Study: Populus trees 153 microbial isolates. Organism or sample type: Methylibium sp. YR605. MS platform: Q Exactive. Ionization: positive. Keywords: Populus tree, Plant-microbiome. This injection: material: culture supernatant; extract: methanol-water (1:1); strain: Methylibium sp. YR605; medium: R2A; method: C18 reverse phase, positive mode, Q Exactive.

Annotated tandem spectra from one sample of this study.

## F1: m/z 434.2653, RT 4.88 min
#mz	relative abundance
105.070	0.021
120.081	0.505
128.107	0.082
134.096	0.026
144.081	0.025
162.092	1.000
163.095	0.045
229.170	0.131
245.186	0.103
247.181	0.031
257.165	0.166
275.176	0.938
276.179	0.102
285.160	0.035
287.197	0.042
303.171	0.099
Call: Ion C23H36N3O5+, likely [M+H]+ of C23H35N3O5; structure open.
Peaks:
  303.171: C17H23N2O3+
  287.197: C14H27N2O4+
  275.176: C16H23N2O2+
  257.165: C16H21N2O+
  245.186: C12H25N2O3+
  229.170: C15H21N2+
  162.092: C10H12NO+
  128.107: C7H14NO+

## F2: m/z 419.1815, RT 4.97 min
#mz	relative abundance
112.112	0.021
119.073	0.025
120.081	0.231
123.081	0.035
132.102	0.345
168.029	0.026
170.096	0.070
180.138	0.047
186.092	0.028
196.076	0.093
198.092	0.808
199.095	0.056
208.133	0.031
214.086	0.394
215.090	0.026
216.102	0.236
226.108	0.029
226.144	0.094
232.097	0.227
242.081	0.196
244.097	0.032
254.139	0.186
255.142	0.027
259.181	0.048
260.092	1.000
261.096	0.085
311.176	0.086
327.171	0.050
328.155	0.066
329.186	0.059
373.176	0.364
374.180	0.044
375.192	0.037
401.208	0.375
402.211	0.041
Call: Ion C21H27N2O7+, likely [M+H]+ of C21H26N2O7; structure open. Class: Carboxylic acids and derivatives.
Peaks:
  373.176: C20H25N2O5+
  329.186: C19H25N2O3+
  328.155: C19H22NO4+
  327.171: C19H23N2O3+
  311.176: C19H23N2O2+
  260.092: C14H14NO4+
  259.181: C16H23N2O+
  254.139: C13H20NO4+
  242.081: C14H12NO3+
  232.097: C13H14NO3+
  226.144: C12H20NO3+
  216.102: C13H14NO2+
  214.086: C13H12NO2+
  198.092: C13H12NO+
  196.076: C13H10NO+
  180.138: C11H18NO+
  170.096: C12H12N+
  132.102: C6H14NO2+

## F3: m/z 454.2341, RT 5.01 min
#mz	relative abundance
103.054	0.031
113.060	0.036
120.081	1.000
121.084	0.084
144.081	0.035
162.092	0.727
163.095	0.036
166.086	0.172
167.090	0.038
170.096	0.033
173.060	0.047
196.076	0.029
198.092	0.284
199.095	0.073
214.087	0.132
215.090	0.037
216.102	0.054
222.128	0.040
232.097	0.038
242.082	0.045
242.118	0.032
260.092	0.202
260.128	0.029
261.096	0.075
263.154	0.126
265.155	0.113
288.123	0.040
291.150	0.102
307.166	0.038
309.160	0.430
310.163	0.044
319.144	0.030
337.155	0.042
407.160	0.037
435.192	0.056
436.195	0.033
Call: Ion C25H32N3O5+, likely [M+H]+ of C25H31N3O5; structure open. Class: Carboxylic acids and derivatives.
Peaks:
  337.155: C20H21N2O3+
  309.160: C19H21N2O2+
  291.150: C19H19N2O+
  288.123: C16H18NO4+
  265.155: C14H21N2O3+
  263.154: C18H19N2+
  260.092: C14H14NO4+
  242.082: C14H12NO3+
  222.128: C16H16N+
  216.102: C13H14NO2+
  214.087: C13H12NO2+
  198.092: C13H12NO+
  173.060: C11H9O2+
  166.086: C9H12NO2+
  162.092: C10H12NO+
Candidates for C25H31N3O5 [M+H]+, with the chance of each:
  13% CC(C)C(NC(=O)C(Cc1ccccc1)NC(=O)C(Cc1ccccc1)NCC=O)C(=O)O (in silico)
  4% CC(=O)NC(Cc1ccccc1)C(=O)NC(Cc1ccccc1)C(=O)NC(C(=O)O)C(C)C (in silico)
  83% not listed

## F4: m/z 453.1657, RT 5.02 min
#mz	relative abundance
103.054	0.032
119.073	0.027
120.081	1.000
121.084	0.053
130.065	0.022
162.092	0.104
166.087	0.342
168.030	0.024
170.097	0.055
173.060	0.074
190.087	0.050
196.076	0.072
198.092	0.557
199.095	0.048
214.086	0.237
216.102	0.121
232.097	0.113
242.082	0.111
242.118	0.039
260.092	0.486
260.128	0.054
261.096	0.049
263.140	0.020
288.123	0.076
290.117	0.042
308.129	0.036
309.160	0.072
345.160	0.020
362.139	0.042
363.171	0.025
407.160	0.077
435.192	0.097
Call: Ion C24H25N2O7+, likely [M+H]+ of C24H24N2O7; structure open. Class: Carboxylic acids and derivatives.
Peaks:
  407.160: C23H23N2O5+
  362.139: C22H20NO4+
  309.160: C19H21N2O2+
  290.117: C19H16NO2+
  288.123: C16H18NO4+
  260.128: C15H18NO3+
  260.092: C14H14NO4+
  242.082: C14H12NO3+
  232.097: C13H14NO3+
  216.102: C13H14NO2+
  214.086: C13H12NO2+
  198.092: C13H12NO+
  196.076: C13H10NO+
  190.087: C11H12NO2+
  173.060: C11H9O2+
  170.097: C12H12N+
  166.087: C9H12NO2+
  162.092: C10H12NO+

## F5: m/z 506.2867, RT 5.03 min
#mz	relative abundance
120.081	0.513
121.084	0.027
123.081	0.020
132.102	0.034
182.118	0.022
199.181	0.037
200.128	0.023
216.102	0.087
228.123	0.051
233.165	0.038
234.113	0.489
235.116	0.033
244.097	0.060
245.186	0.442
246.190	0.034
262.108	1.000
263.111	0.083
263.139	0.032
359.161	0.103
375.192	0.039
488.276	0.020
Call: Ion C26H40N3O7+, likely [M+H]+ of C26H39N3O7; structure open. Class: Polypeptides.
Peaks:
  359.161: C19H23N2O5+
  262.108: C14H16NO4+
  245.186: C12H25N2O3+
  244.097: C14H14NO3+
  234.113: C13H16NO3+
  228.123: C11H18NO4+
  216.102: C13H14NO2+

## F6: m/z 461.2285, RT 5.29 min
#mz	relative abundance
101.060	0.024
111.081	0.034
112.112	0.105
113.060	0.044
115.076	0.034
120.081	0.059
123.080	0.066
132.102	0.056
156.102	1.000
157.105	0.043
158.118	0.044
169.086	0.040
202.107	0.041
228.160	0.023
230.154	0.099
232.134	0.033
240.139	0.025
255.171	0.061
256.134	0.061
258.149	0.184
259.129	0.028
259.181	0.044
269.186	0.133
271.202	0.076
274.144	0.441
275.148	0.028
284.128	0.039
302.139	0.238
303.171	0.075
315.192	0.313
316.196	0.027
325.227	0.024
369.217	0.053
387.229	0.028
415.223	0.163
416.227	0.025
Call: Ion C24H33N2O7+, likely [M+H]+ of C24H32N2O7; structure open. Class: Carboxylic acids and derivatives.
Peaks:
  415.223: C23H31N2O5+
  369.217: C22H29N2O3+
  315.192: C15H27N2O5+
  303.171: C17H23N2O3+
  302.139: C17H20NO4+
  274.144: C16H20NO3+
  271.202: C14H27N2O3+
  269.186: C14H25N2O3+
  259.181: C16H23N2O+
  258.149: C16H20NO2+
  256.134: C16H18NO2+
  255.171: C13H23N2O3+
  230.154: C15H20NO+
  202.107: C9H16NO4+
  158.118: C8H16NO2+
  156.102: C8H14NO2+
  132.102: C6H14NO2+
  123.080: C8H11O+
  113.060: C6H9O2+
  112.112: C7H14N+

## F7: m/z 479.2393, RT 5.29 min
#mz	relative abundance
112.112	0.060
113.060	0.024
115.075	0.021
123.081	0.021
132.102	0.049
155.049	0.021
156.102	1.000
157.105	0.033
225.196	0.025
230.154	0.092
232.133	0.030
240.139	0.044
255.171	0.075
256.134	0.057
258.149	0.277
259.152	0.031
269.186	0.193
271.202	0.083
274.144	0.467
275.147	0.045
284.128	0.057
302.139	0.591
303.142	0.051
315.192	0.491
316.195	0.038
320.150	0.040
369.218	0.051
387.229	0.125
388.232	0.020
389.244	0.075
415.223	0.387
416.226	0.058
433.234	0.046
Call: Ion C24H35N2O8+, likely [M+H]+ of C24H34N2O8; structure open. Class: Carboxylic acids and derivatives.
Peaks:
  433.234: C23H33N2O6+
  415.223: C23H31N2O5+
  389.244: C22H33N2O4+
  387.229: C22H31N2O4+
  369.218: C22H29N2O3+
  315.192: C15H27N2O5+
  302.139: C17H20NO4+
  284.128: C17H18NO3+
  274.144: C16H20NO3+
  271.202: C14H27N2O3+
  269.186: C14H25N2O3+
  258.149: C16H20NO2+
  256.134: C16H18NO2+
  255.171: C13H23N2O3+
  240.139: C16H18NO+
  230.154: C15H20NO+
  156.102: C8H14NO2+
  132.102: C6H14NO2+
  112.112: C7H14N+

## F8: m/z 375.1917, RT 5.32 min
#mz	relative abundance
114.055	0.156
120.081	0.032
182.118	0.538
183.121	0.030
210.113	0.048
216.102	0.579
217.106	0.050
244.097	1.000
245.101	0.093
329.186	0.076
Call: Ion C20H27N2O5+, likely [M+H]+ of C20H26N2O5; structure open. Class: Carboxylic acids and derivatives.
Peaks:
  329.186: C19H25N2O3+
  244.097: C14H14NO3+
  216.102: C13H14NO2+
  210.113: C11H16NO3+
  182.118: C10H16NO2+
  114.055: C5H8NO2+

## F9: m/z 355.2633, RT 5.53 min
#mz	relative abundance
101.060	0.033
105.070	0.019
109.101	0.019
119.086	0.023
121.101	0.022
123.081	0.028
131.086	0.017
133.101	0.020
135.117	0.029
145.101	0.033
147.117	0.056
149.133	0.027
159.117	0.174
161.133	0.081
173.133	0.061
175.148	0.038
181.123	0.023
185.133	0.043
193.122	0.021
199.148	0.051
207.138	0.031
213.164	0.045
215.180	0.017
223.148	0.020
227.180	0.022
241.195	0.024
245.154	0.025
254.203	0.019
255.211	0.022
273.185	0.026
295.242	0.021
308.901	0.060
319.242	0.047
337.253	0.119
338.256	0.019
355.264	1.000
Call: Composition C24H35O2+; not identified further. Class: Steroids and steroid derivatives.
Peaks:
  355.264: C24H35O2+ precursor
  337.253: C24H33O+
  319.242: C24H31+
  295.242: C22H31+
  273.185: C18H25O2+
  255.211: C19H27+
  254.203: C19H26+•
  245.154: C16H21O2+
  241.195: C18H25+
  227.180: C17H23+
  223.148: C17H19+
  215.180: C16H23+
  213.164: C16H21+
  207.138: C13H19O2+
  199.148: C15H19+
  193.122: C12H17O2+
  185.133: C14H17+
  181.123: C11H17O2+
  175.148: C13H19+
  173.133: C13H17+
  161.133: C12H17+
  159.117: C12H15+
  149.133: C11H17+
  147.117: C11H15+
  145.101: C11H13+
  135.117: C10H15+
  133.101: C10H13+
  131.086: C10H11+
  123.081: C8H11O+
  121.101: C9H13+
  119.086: C9H11+
  109.101: C8H13+
  105.070: C8H9+
  101.060: C5H9O2+

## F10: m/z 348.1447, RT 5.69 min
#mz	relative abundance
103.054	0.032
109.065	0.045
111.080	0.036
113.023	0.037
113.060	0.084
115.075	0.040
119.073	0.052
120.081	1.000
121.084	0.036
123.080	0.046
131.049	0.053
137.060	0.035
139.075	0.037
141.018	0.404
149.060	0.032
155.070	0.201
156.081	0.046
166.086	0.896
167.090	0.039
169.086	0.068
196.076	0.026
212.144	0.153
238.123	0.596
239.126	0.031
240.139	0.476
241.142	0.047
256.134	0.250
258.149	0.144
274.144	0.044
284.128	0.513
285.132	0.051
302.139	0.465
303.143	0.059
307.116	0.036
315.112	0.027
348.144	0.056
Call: Ion C18H22NO6+, likely [M+H]+ of C18H21NO6; structure open. Class: Carboxylic acids and derivatives.
Peaks:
  348.144: C18H22NO6+ precursor
  302.139: C17H20NO4+
  284.128: C17H18NO3+
  274.144: C16H20NO3+
  258.149: C16H20NO2+
  256.134: C16H18NO2+
  240.139: C16H18NO+
  238.123: C16H16NO+
  212.144: C15H18N+
  169.086: C9H13O3+
  166.086: C9H12NO2+
  156.081: C11H10N+
  155.070: C8H11O3+
  141.018: C6H5O4+
  131.049: C9H7O+
  123.080: C8H11O+
  113.060: C6H9O2+
  109.065: C7H9O+

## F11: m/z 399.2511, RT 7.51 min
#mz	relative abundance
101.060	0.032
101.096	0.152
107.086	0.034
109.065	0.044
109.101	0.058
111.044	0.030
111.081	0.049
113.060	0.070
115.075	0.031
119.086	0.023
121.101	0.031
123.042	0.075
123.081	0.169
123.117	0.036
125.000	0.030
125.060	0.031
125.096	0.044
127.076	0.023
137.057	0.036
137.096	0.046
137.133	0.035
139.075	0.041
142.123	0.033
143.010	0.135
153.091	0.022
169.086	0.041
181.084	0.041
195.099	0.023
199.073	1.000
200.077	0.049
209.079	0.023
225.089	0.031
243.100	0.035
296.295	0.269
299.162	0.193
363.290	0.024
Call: Tri(butoxyethyl)phosphate, CCCCOCCOP(=O)(OCCOCCCC)OCCOCCCC; C18H39O7P, [M+H]+. No standard was run. Class: Organic phosphoric acids and derivatives.
Peaks:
  299.162: C12H28O6P+ (*OP(=O)(OCCOCCCC)OCCOCCCC)
  199.073: C6H16O5P+
  169.086: C9H13O3+
  143.010: C2H8O5P+
  139.075: C8H11O2+
  137.096: C9H13O+
  125.096: C8H13O+
  123.081: C8H11O+
  113.060: C6H9O2+
  111.081: C7H11O+
  109.101: C8H13+
  109.065: C7H9O+
  101.096: C6H13O+ (*CCOCCCC)
Candidates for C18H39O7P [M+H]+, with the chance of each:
  90% Tri(butoxyethyl)phosphate, CCCCOCCOP(=O)(OCCOCCCC)OCCOCCCC
  10% not listed

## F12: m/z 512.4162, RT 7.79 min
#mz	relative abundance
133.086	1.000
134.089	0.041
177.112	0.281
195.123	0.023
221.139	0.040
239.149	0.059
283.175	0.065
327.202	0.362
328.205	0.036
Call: Ion C26H58NO8+, likely [M+NH4]+ of C26H54O8; structure open. Class: Organooxygen compounds.
Peaks:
  327.202: C14H31O8+
  283.175: C12H27O7+
  239.149: C10H23O6+
  177.112: C8H17O4+
  133.086: C6H13O3+
Candidates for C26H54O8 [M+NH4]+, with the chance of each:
  38% Dodecylheptaglycol, CCCCCCCCCCCCOCCOCCOCCOCCOCCOCCOCCO
  4% CCCCCCCCCCC(C)OCCOCCOCCOCCOCCOCCOCCO (in silico)
  4% CCCCCCCC(CCCC)OCCOCCOCCOCCOCCOCCOCCO
  54% not listed
